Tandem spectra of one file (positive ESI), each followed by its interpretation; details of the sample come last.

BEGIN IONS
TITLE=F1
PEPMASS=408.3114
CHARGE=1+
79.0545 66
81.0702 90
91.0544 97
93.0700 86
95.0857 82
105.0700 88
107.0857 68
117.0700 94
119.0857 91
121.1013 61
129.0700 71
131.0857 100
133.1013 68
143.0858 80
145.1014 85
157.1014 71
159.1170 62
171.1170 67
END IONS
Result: Likely formula C24H38O4 ([M+NH4]+, ion C24H42NO4+). (p = 0.92). RT = 10.5 min.
Peaks:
  171.1170 C13H15+
  159.1170 C12H15+
  157.1014 C12H13+
  145.1014 C11H13+
  143.0858 C11H11+
  133.1013 C10H13+
  131.0857 C10H11+
  129.0700 C10H9+
  121.1013 C9H13+
  119.0857 C9H11+
  117.0700 C9H9+
  107.0857 C8H11+
  105.0700 C8H9+
  95.0857 C7H11+
  93.0700 C7H9+
  91.0544 C7H7+
  81.0702 C6H9+
  79.0545 C6H7+

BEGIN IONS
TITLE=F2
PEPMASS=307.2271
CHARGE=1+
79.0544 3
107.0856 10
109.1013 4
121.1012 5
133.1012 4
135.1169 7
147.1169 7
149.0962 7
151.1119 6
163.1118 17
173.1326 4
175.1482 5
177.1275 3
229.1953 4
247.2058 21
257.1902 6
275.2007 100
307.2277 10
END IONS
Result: Likely formula C19H30O3 ([M+H]+, ion C19H31O3+). (p = 0.92). RT = 10.6 min.
Peaks:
  307.2277 C19H31O3+ (precursor)
  275.2007 C18H27O2+
  257.1902 C18H25O+
  247.2058 C17H27O+
  175.1482 C13H19+
  163.1118 C11H15O+
  151.1119 C10H15O+
  149.0962 C10H13O+
  147.1169 C11H15+
  135.1169 C10H15+
  121.1012 C9H13+
  107.0856 C8H11+

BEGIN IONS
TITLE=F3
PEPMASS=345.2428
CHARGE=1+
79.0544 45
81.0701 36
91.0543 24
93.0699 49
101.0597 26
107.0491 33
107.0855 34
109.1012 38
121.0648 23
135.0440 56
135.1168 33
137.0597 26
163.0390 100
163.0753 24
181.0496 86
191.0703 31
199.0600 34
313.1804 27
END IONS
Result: The ion is C22H33O3+. (p = 1.00). RT = 10.5 min.
Peaks:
  191.0703 C11H11O3+
  163.0753 C10H11O2+
  163.0390 C9H7O3+
  137.0597 C8H9O2+
  135.1168 C10H15+
  135.0440 C8H7O2+
  121.0648 C8H9O+
  109.1012 C8H13+
  107.0855 C8H11+
  107.0491 C7H7O+
  101.0597 C5H9O2+
  93.0699 C7H9+
  91.0543 C7H7+
  81.0701 C6H9+
  79.0544 C6H7+

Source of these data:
Source given for the study: Ocean Environmental Samples
MS platform: Q Exactive
Study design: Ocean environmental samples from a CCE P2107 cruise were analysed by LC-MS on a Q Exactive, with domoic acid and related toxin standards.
Setting: ocean, CCE P2107 cruise
Method: Q Exactive
Study: 220420 CCEP2107JA EnvMetabOrbi
